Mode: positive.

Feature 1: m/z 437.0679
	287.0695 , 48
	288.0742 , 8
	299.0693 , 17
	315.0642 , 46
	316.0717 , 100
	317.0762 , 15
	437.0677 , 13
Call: No annotation. Observed at 3.7 min.

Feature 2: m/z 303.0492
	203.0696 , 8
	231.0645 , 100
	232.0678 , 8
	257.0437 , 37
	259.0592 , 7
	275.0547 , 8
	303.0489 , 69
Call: Ion formula C15H11O7+; adduct and structure open. Observed at 3.7 min.
Peak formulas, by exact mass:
  203.0696: C12H11O3+ (C3O4 lost)
  231.0645: C13H11O4+ (C2O3 lost)
  257.0437: C14H9O5+ (CH2O2 lost)
  259.0592: C14H11O5+ (CO2 lost)
  275.0547: C14H11O6+ (CO lost)
  303.0489: C15H11O7+ precursor

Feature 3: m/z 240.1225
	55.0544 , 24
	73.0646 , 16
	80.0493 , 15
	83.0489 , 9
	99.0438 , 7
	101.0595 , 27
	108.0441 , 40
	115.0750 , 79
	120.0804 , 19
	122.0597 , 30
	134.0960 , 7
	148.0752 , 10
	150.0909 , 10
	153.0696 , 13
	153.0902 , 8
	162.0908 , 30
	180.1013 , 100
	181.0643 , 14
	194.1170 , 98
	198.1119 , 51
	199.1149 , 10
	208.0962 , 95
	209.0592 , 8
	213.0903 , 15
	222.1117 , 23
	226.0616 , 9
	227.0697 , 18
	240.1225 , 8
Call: Ion C12H18NO4+, likely [M+H]+ of C12H17NO4; structure open. Observed at 3.7 min.
Peak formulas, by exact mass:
  55.0544: C4H7+
  73.0646: C4H9O+
  80.0493: C5H6N+
  83.0489: C5H7O+
  99.0438: C5H7O2+
  101.0595: C5H9O2+
  108.0441: C6H6NO+
  115.0750: C6H11O2+
  120.0804: C8H10N+
  122.0597: C7H8NO+
  134.0960: C9H12N+
  148.0752: C9H10NO+ (C3H8O3 lost)
  150.0909: C9H12NO+ (C3H6O3 lost)
  153.0902: C9H13O2+ (C3H5NO2 lost)
  162.0908: C10H12NO+ (C2H6O3 lost)
  180.1013: C10H14NO2+ (C2H4O2 lost)
  194.1170: C11H16NO2+ (CH2O2 lost)
  198.1119: C10H16NO3+ (C2H2O lost)
  208.0962: C11H14NO3+ (CH4O lost)
  222.1117: C12H16NO3+ (H2O lost)
  240.1225: C12H18NO4+ precursor

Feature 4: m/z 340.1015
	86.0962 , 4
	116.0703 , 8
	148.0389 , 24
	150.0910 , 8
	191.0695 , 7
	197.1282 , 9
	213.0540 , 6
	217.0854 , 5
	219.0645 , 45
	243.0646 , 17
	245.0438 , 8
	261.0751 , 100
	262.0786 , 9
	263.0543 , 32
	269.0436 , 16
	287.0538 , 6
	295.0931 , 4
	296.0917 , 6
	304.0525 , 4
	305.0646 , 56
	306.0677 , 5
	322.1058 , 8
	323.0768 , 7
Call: Ion formula C15H18NO8+; adduct and structure open. Observed at 3.7 min.
Peak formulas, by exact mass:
  150.0910: C9H12NO+
  191.0695: C11H11O3+
  213.0540: C13H9O3+
  217.0854: C13H13O3+
  219.0645: C12H11O4+
  243.0646: C14H11O4+ (CH7NO4 lost)
  245.0438: C13H9O5+ (C2H9NO3 lost)
  261.0751: C14H13O5+ (CH5NO3 lost)
  263.0543: C13H11O6+ (C2H7NO2 lost)
  269.0436: C15H9O5+ (H9NO3 lost)
  287.0538: C15H11O6+ (2 H2O + NH3 lost)
  305.0646: C15H13O7+ (H2O + NH3 lost)

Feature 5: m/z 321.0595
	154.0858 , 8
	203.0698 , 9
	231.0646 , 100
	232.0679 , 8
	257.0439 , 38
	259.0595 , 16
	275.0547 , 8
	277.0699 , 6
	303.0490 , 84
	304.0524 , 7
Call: Ion formula C15H13O8+; adduct and structure open. May be an in-source fragment. Observed at 3.7 min.
Peak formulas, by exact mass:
  203.0698: C12H11O3+
  231.0646: C13H11O4+ (C2H2O4 lost)
  257.0439: C14H9O5+ (CH2O2 + H2O lost)
  259.0595: C14H11O5+ (CH2O3 lost)
  275.0547: C14H11O6+ (CH2O2 lost)
  277.0699: C14H13O6+ (CO2 lost)
  303.0490: C15H11O7+ (H2O lost)

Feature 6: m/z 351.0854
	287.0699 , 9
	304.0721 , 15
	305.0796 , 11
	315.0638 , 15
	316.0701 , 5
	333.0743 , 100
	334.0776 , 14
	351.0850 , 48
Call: Ion C20H15O6+, likely [M+H]+ of C20H14O6; structure open. Observed at 3.7 min.
Peak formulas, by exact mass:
  287.0699: C19H11O3+ (CH2O2 + H2O lost)
  304.0721: C19H12O4+•
  305.0796: C19H13O4+ (CH2O2 lost)
  315.0638: C20H11O4+ (2 H2O lost)
  333.0743: C20H13O5+ (H2O lost)
  351.0850: C20H15O6+ precursor
Chance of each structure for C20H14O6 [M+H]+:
  4,7,8,9,10-pentahydroxy-8,9-dihydro-7H-perylen-3-one, O=C1C=Cc2c3ccc(O)c4c3c(c3ccc(O)c1c23)C(O)C(O)C4O, p=23%
  Stemphyltoxin II, O=C1CCC2(O)c3c(ccc(O)c31)-c1ccc(O)c3c1C2C1OC1C3=O, p=20%
  Alteichin, O=C1CC(O)C2c3c(ccc(O)c31)-c1ccc(O)c3c1C2(O)C=CC3=O, p=16%
  not listed, p=41%

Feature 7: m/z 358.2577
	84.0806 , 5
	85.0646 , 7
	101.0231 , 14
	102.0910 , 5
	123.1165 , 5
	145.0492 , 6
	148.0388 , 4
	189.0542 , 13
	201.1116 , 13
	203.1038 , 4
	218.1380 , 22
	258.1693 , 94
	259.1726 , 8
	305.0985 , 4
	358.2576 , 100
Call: Ion C19H36NO5+, likely [M+H]+ of C19H35NO5; structure open. Observed at 3.8 min.
Peak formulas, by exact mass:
  84.0806: C5H10N+
  85.0646: C5H9O+
  101.0231: C4H5O3+
  102.0910: C5H12NO+
  123.1165: C9H15+
  145.0492: C6H9O4+
  148.0388: C8H6NO2+
  201.1116: C10H17O4+
  218.1380: C10H20NO4+
  258.1693: C13H24NO4+
  358.2576: C19H36NO5+ precursor
Chance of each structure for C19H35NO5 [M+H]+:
  CCCCOC(=O)CCC(=O)OCCN1C(C)(C)CC(O)CC1(C)C (in silico), p=20%
  CC(C)COC(=O)CCC(=O)OCCN1C(C)(C)CC(O)CC1(C)C (in silico), p=3%
  not listed, p=77%

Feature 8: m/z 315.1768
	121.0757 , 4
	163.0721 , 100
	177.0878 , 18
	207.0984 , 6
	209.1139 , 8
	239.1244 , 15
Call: Ion formula C12H23N6O4+; adduct and structure open. This ion alone may not settle the call. Observed at 3.8 min.
Peak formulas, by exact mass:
  121.0757: C7H9N2+
  163.0721: C6H7N6+
  209.1139: C8H13N6O+
  239.1244: C9H15N6O2+ (C3H8O2 lost)

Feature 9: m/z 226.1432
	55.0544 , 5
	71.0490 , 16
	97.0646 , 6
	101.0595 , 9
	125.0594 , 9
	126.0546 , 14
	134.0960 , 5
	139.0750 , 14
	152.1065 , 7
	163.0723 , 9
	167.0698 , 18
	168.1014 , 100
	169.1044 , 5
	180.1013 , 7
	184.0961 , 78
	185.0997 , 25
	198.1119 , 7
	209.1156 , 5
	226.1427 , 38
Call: Ion formula C12H20NO3+; adduct and structure open. Observed at 3.8 min.
Peak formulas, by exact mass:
  55.0544: C4H7+
  71.0490: C4H7O+
  97.0646: C6H9O+
  101.0595: C5H9O2+
  125.0594: C7H9O2+
  126.0546: C6H8NO2+
  134.0960: C9H12N+ (C3H8O3 lost)
  139.0750: C8H11O2+ (C4H9NO lost)
  152.1065: C9H14NO+ (C3H6O2 lost)
  167.0698: C9H11O3+ (C3H9N lost)
  168.1014: C9H14NO2+ (C3H6O lost)
  180.1013: C10H14NO2+ (C2H6O lost)
  184.0961: C9H14NO3+ (C3H6 lost)
  198.1119: C10H16NO3+ (C2H4 lost)
  226.1427: C12H20NO3+ precursor

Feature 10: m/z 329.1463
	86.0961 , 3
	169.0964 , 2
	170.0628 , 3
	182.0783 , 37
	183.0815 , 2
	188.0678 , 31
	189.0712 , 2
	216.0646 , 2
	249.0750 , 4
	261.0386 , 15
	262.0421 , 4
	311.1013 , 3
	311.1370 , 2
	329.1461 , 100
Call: Ion C16H22N2NaO4+, likely [M+Na]+ of C16H22N2O4; structure open. Observed at 3.8 min.
Peak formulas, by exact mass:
  86.0961: C5H12N+
  169.0964: C8H13N2O2+
  182.0783: C7H13NNaO3+
  188.0678: C9H11NNaO2+
  216.0646: C12H10NO3+
  329.1461: C16H22N2NaO4+ precursor

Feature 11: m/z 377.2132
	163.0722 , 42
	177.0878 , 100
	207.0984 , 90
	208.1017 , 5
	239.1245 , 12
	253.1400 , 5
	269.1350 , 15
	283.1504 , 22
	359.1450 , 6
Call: C14H28N6O6, [M+H]+, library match (level 2). SMILES COCN(CO)c1nc(N(COC)COC)nc(N(COC)COC)n1. Observed at 3.8 min.
Peak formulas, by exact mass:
  163.0722: C6H7N6+
  177.0878: C7H9N6+
  207.0984: C8H11N6O+
  283.1504: C11H19N6O3+ (C3H10O3 lost)

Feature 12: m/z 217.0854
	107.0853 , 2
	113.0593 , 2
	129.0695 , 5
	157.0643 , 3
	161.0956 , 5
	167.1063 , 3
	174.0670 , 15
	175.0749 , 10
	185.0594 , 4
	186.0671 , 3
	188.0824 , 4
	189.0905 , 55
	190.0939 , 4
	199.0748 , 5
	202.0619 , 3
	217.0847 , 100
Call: Ion formula C13H13O3+; adduct and structure open. Observed at 3.8 min.
Peak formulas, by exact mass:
  113.0593: C6H9O2+
  129.0695: C10H9+ (C3H4O3 lost)
  157.0643: C11H9O+ (C2H4O2 lost)
  161.0956: C11H13O+ (C2O2 lost)
  174.0670: C11H10O2+•
  175.0749: C11H11O2+ (C2H2O lost)
  185.0594: C12H9O2+ (CH4O lost)
  189.0905: C12H13O2+ (CO lost)
  199.0748: C13H11O2+ (H2O lost)
  217.0847: C13H13O3+ precursor

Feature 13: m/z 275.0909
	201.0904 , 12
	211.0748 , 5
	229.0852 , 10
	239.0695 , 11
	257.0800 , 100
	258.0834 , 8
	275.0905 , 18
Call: Ion formula C15H15O5+; adduct and structure open. Observed at 3.8 min.
Peak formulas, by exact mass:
  201.0904: C13H13O2+ (C2H2O3 lost)
  211.0748: C14H11O2+ (CH2O2 + H2O lost)
  229.0852: C14H13O3+ (CH2O2 lost)
  239.0695: C15H11O3+ (2 H2O lost)
  257.0800: C15H13O4+ (H2O lost)
  275.0905: C15H15O5+ precursor

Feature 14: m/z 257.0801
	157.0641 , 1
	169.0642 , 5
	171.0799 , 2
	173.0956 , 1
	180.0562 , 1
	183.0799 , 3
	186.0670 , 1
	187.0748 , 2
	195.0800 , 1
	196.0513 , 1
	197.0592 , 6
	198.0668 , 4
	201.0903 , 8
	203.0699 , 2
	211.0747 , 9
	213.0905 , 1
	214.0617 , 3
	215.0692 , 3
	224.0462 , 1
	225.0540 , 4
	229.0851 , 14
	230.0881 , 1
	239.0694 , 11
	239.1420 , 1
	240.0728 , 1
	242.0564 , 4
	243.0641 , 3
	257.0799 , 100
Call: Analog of (R)Semivioxanthin (COc1cc(O)c2c(O)c3c(cc2c1)CC(C)OC3=O); mass difference -18.0106, -H2O. 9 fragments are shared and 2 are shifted. Ion formula C15H13O4+. The formula is firmer than the structure. Co-elutes with scan 13, which gives this ion as a fragment: possibly formed in the source. Observed at 3.9 min.
Peak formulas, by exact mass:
  183.0799: C13H11O+ (C2H2O3 lost)
  187.0748: C12H11O2+ (C3H2O2 lost)
  197.0592: C13H9O2+ (C2H4O2 lost)
  198.0668: C13H10O2+•
  201.0903: C13H13O2+ (C2O2 lost)
  211.0747: C14H11O2+ (CH2O2 lost)
  214.0617: C13H10O3+•
  225.0540: C14H9O3+ (CH4O lost)
  229.0851: C14H13O3+ (CO lost)
  239.0694: C15H11O3+ (H2O lost)
  242.0564: C14H10O4+•
  257.0799: C15H13O4+ precursor

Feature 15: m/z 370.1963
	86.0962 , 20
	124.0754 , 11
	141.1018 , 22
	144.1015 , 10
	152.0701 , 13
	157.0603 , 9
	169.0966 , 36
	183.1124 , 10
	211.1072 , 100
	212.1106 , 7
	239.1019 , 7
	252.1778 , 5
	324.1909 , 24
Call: Ion C17H28N3O6+, likely [M+H]+ of C17H27N3O6; structure open. Observed at 3.9 min.
Peak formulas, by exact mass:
  86.0962: C5H12N+
  124.0754: C7H10NO+
  141.1018: C7H13N2O+
  144.1015: C7H14NO2+
  152.0701: C8H10NO2+
  157.0603: C6H9N2O3+
  169.0966: C8H13N2O2+
  183.1124: C9H15N2O2+
  211.1072: C10H15N2O3+
  239.1019: C11H15N2O4+
  324.1909: C16H26N3O4+ (CH2O2 lost)

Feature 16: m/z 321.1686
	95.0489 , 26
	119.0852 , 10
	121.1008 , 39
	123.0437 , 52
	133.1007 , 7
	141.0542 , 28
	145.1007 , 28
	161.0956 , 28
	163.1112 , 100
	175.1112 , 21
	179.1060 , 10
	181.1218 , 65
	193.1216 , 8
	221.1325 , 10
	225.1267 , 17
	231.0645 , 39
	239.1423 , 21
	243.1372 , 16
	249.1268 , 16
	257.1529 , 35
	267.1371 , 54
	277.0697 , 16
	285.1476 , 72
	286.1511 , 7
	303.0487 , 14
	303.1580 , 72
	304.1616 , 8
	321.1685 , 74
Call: Ion C18H25O5+, likely [M+H]+ of C18H24O5; structure open. Observed at 3.9 min.
Peak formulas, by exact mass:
  95.0489: C6H7O+
  119.0852: C9H11+
  121.1008: C9H13+
  123.0437: C7H7O2+
  133.1007: C10H13+
  141.0542: C7H9O3+
  145.1007: C11H13+
  161.0956: C11H13O+
  163.1112: C11H15O+
  175.1112: C12H15O+
  179.1060: C11H15O2+
  181.1218: C11H17O2+
  193.1216: C12H17O2+
  221.1325: C17H17+
  225.1267: C16H17O+ (C2H8O4 lost)
  239.1423: C17H19O+ (CH6O4 lost)
  243.1372: C16H19O2+ (C2H6O3 lost)
  249.1268: C18H17O+ (H8O4 lost)
  257.1529: C17H21O2+ (CH2O2 + H2O lost)
  267.1371: C18H19O2+ (3 H2O lost)
  285.1476: C18H21O3+ (2 H2O lost)
  303.1580: C18H23O4+ (H2O lost)
  321.1685: C18H25O5+ precursor
Chance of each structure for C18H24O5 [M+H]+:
  CC12CCC3C(CCC4(O)C(O)C(=O)C=CC34O)C1CCC2=O, p=4%
  Tricycloalternarene L, CC(CCC(=O)O)C1=CCC2(C)OC3=C(CC12)C(=O)CCC3O, p=3%
  Tricycloalternarene a, CC(CCC(=O)O)C1=CCC2(C)OC3=C(CC12)C(=O)C(O)CC3, p=3%
  not listed, p=90%

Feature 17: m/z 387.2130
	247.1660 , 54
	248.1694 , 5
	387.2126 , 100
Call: Ion C21H32NaO5+, likely [M+Na]+ of C21H32O5; structure open. Observed at 3.9 min.
Peak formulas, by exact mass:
  247.1660: C14H24NaO2+
  387.2126: C21H32NaO5+ precursor
Chance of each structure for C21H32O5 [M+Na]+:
  Talarolutin B, CC1CC(=O)C2=C(O1)OC1(C)CCC3C(C)(C)C(O)CC(O)C3(C)C1C2, p=22%
  Tricycloalternarene 6a, CC(CCC(O)C(C)(C)O)C1=CCC2(C)OC3=C(CC12)C(=O)CCC3O, p=11%
  Tricycloalternarene E, CC(CO)CCCC(C)C1=CCC2(C)OC3=C(CC12O)C(=O)C(O)CC3, p=11%
  Tricycloalternarene 6b, CC(CCC(O)C(C)(C)O)C1=CCC2(C)OC3=C(CC12)C(=O)C(O)CC3, p=8%
  not listed, p=48%

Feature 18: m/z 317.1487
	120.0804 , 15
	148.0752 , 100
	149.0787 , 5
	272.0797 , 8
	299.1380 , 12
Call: Best ion formula, uncertain: C17H21N2O4+. Observed at 3.9 min.
Peak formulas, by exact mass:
  120.0804: C8H10N+
  148.0752: C9H10NO+
  299.1380: C17H19N2O3+ (H2O lost)

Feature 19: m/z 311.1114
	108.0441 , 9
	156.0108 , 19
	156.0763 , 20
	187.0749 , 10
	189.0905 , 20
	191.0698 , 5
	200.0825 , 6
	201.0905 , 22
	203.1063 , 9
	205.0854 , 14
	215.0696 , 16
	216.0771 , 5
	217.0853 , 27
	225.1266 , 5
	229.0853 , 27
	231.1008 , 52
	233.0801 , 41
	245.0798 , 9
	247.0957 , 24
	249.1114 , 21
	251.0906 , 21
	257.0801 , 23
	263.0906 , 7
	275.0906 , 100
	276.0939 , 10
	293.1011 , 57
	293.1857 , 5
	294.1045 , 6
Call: Ion C15H19O7+, likely [M+H]+ of C15H18O7; structure open. Observed at 3.9 min.
Peak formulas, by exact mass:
  187.0749: C12H11O2+
  189.0905: C12H13O2+
  191.0698: C11H11O3+
  201.0905: C13H13O2+
  203.1063: C13H15O2+
  205.0854: C12H13O3+
  215.0696: C13H11O3+ (C2H8O4 lost)
  217.0853: C13H13O3+ (C2H6O4 lost)
  229.0853: C14H13O3+ (CH6O4 lost)
  231.1008: C14H15O3+ (CH4O4 lost)
  233.0801: C13H13O4+ (C2H6O3 lost)
  245.0798: C14H13O4+ (CH6O3 lost)
  247.0957: C14H15O4+ (CH2O2 + H2O lost)
  249.1114: C14H17O4+ (CH2O3 lost)
  251.0906: C13H15O5+ (C2H4O2 lost)
  257.0801: C15H13O4+ (3 H2O lost)
  263.0906: C14H15O5+ (CH4O2 lost)
  275.0906: C15H15O5+ (2 H2O lost)
  293.1011: C15H17O6+ (H2O lost)

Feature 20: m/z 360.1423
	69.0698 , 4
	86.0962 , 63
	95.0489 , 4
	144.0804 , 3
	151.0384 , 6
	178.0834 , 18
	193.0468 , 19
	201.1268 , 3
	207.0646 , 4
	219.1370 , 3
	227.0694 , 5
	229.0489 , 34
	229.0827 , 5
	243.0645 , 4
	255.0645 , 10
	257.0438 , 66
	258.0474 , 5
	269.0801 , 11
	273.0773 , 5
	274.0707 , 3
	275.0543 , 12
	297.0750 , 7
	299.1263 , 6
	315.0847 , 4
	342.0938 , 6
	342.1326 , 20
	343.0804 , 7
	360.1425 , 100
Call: Ion C19H22NO6+, likely [M+H]+ of C19H21NO6; structure open. Observed at 3.9 min.
Peak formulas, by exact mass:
  69.0698: C5H9+
  86.0962: C5H12N+
  95.0489: C6H7O+
  144.0804: C10H10N+
  151.0384: C8H7O3+
  201.1268: C14H17O+
  207.0646: C11H11O4+
  219.1370: C14H19O2+
  227.0694: C14H11O3+
  229.0489: C13H9O4+
  243.0645: C14H11O4+
  255.0645: C15H11O4+
  257.0438: C14H9O5+
  269.0801: C16H13O4+ (C3H9NO2 lost)
  274.0707: C14H12NO5+ (C5H10O lost)
  275.0543: C14H11O6+ (C5H11N lost)
  297.0750: C17H13O5+ (C2H9NO lost)
  299.1263: C18H19O4+ (CH3NO2 lost)
  315.0847: C17H15O6+ (C2H7N lost)
  342.1326: C19H20NO5+ (H2O lost)
  360.1425: C19H22NO6+ precursor

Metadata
Source: Alternaria
Mass spectrometer: Q Exactive
Time: 3 weeks
Method: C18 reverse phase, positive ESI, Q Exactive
Extract: ethyl acetate
Material: fungal culture extract
Data set: Chemical and Genetic Fungal Diversity
Accession: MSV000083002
